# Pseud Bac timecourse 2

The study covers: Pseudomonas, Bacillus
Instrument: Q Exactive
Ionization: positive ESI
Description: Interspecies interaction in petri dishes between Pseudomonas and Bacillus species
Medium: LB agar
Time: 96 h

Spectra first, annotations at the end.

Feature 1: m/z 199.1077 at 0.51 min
199.108; 999 precursor
181.097; 943 C9H13N2O2+
163.087; 834 C9H11N2O+
153.102; 569 C8H13N2O+
110.071; 456
121.076; 435 C7H9N2+
125.071; 330 C6H9N2O+
135.092; 305 C8H11N2+
86.096; 179 C5H12N+
166.061; 85
133.076; 81 C8H9N2+
143.118; 78 C7H15N2O+
137.071; 74 C7H9N2O+
145.076; 71 C9H9N2+
109.076; 55 C6H9N2+
151.087; 45 C8H11N2O+
75.055; 34
138.066; 27
97.076; 24
156.077; 23
178.134; 22
171.113; 22
Feature 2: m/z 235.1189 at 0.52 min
235.119; 999 precursor
110.071; 223 C5H8N3+
144.102; 103
162.103; 68 C9H12N3+
190.108; 66
166.061; 50 C7H8N3O2+
207.124; 44 C10H15N4O+
217.109; 23 C11H13N4O+
102.091; 18
138.066; 17 C6H8N3O+
82.053; 16
84.081; 14
85.065; 11
148.097; 11
120.065; 8
83.060; 8
172.098; 8
193.930; 6
102.055; 6
211.940; 5
Feature 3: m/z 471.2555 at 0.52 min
358.172; 999 C14H24N5O6+
226.119; 992 C10H16N3O3+
471.255; 877 precursor
243.109; 605 C9H15N4O4+
101.071; 483 C4H9N2O+
244.093; 417 C9H14N3O5+
183.149; 366 C10H19N2O+
115.087; 317 C5H11N2O+
211.144; 315 C11H19N2O2+
84.044; 314 C4H6NO+
227.066; 296 C9H11N2O5+
341.146; 294 C14H21N4O6+
261.119; 288 C9H17N4O5+
86.097; 214 C5H12N+
198.124; 212 C9H16N3O2+
226.085; 172 C12H10N4O+•
454.229; 135 C20H32N5O7+
339.203; 118 C16H27N4O4+
133.061; 82 C4H9N2O3+
129.102; 79 C6H13N2O+
244.129; 78 C10H18N3O4+
321.193; 78 C16H25N4O3+
Feature 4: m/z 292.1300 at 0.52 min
136.076; 999 C8H10NO+
247.108; 682 C13H15N2O3+
275.103; 657 C14H15N2O4+
107.049; 591 C7H7O+
84.044; 186 C4H6NO+
202.086; 126 C12H12NO2+
153.066; 73 C7H9N2O2+
181.097; 53 C9H13N2O2+
275.137; 37
292.129; 32 precursor
125.071; 32
119.049; 23
91.054; 18
169.061; 17
219.113; 15
84.081; 14
86.096; 11
183.102; 10
Feature 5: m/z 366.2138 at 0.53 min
110.071; 999 C5H8N3+
251.150; 979 C12H19N4O2+
166.061; 692 C7H8N3O2+
234.124; 454 C12H16N3O2+
235.119; 271 C11H15N4O2+
223.155; 205 C11H19N4O+
229.155; 184 C11H21N2O3+
156.077; 170 C6H10N3O2+
178.134; 128 C10H16N3+
120.081; 123 C8H10N+
366.214; 122 precursor
86.096; 113 C5H12N+
330.192; 109 C17H24N5O2+
166.086; 91 C9H12NO2+
348.204; 84 C17H26N5O3+
253.129; 78 C11H17N4O3+
116.071; 47 C5H10NO2+
138.066; 40 C6H8N3O+
190.134; 40 C11H16N3+
171.077; 38
269.161; 38
207.160; 35
Feature 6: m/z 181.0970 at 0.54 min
181.097; 999 precursor
125.071; 100 C6H9N2O+
153.102; 37 C8H13N2O+
111.969; 12
135.092; 11 C8H11N2+
84.045; 11 C4H6NO+
163.087; 10 C9H11N2O+
163.123; 9
84.081; 9 C5H10N+
Feature 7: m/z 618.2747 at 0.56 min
86.097; 999 C5H12N+
261.119; 816 C9H17N4O5+
245.077; 712 C9H13N2O6+
244.093; 535 C9H14N3O5+
147.076; 482 C5H11N2O3+
217.082; 428 C8H13N2O5+
227.066; 336 C9H11N2O5+
226.082; 271 C9H12N3O4+
130.050; 245 C5H8NO3+
199.071; 223 C8H11N2O4+
133.061; 190 C4H9N2O3+
84.044; 182 C4H6NO+
374.204; 181
185.056; 172 C7H9N2O4+
228.134; 163 C10H18N3O3+
102.055; 153 C4H8NO2+
202.082; 142 C7H12N3O4+
182.045; 128 C8H8NO4+
357.177; 102 C15H25N4O6+
358.161; 97 C15H24N3O7+
312.155; 95 C14H22N3O5+
243.110; 91
Feature 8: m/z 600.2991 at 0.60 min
600.298; 999 precursor
129.102; 618 C6H13N2O+
240.134; 402 C11H18N3O3+
321.192; 340 C16H25N4O3+
84.081; 335 C5H10N+
339.203; 333
222.124; 211 C11H16N3O2+
262.104; 205
245.077; 182 C9H13N2O6+
228.050; 145 C9H10NO6+
214.119; 125 C9H16N3O3+
436.220; 111 C20H30N5O6+
311.207; 92
453.246; 92
195.113; 81 C10H15N2O2+
203.066; 81 C7H11N2O5+
292.129; 73 C14H18N3O4+
256.165; 66
139.087; 60 C7H11N2O+
309.156; 56
583.273; 54 C25H39N6O10+
185.056; 53 C7H9N2O4+

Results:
1 (199.1077): Likely formula C9H14N2O3 ([M+H]+, ion C9H15N2O3+). Class: Diazines.
Chance of each structure for C9H14N2O3 [M+H]+: 2-Methyl-3-(2',3',4'-trihydroxybutyl)pyrazine, Cc1nccnc1CC(O)C(O)CO (0.26); 4-(6-methylpyrazin-2-yl)butane-1,2,3-triol, Cc1cncc(CC(O)C(O)CO)n1 (0.22); none of these (0.52)
2 (235.1189): Formula C11H14N4O2, ion [M+H]+. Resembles Cyclo(his-pro) (O=C1NC(Cc2cnc[nH]2)C(=O)N2CCCC12) but not peak for peak; possibly an isomer. Class: Organic acids and derivatives / Carboxylic acids and derivatives. May be an in-source fragment of 5.
3 (471.2555): Likely formula C20H34N6O7 ([M+H]+, ion C20H35N6O7+). Class: Polypeptides.
4 (292.1300): Ion formula C14H18N3O4+; adduct and structure open. Class: Carboxylic acids and derivatives.
Chance of each structure for C14H17N3O4 [M+H]+: NC(=O)CCC1NC(=O)C(Cc2ccc(O)cc2)NC1=O (in silico) (0.12); none of these (0.88)
5 (366.2138): Likely formula C17H27N5O4 ([M+H]+, ion C17H28N5O4+).
Chance of each structure for C17H27N5O4 [M+H]+: CC(C)CC(N)C(=O)NC(Cc1cnc[nH]1)C(=O)N1CCCC1C(=O)O (0.47); CCC(C)C(N)C(=O)NC(Cc1cnc[nH]1)C(=O)N1CCCC1C(=O)O (0.11); none of these (0.42)
6 (181.0970): Ion formula C9H13N2O2+; adduct and structure open.
7 (618.2747): Likely formula C24H39N7O12 ([M+H]+, ion C24H40N7O12+). Class: Polypeptides.
8 (600.2991): Likely formula C25H41N7O10 ([M+H]+, ion C25H42N7O10+). Class: Peptidomimetics.
Chance of each structure for C25H41N7O10 [M+H]+: CC(C)C(NC(=O)C(CCCCN)NC(=O)C1CCC(=O)N1)C(=O)NC(CC(N)=O)C(=O)NC(CCC(=O)O)C(=O)O (in silico) (0.13); none of these (0.87)
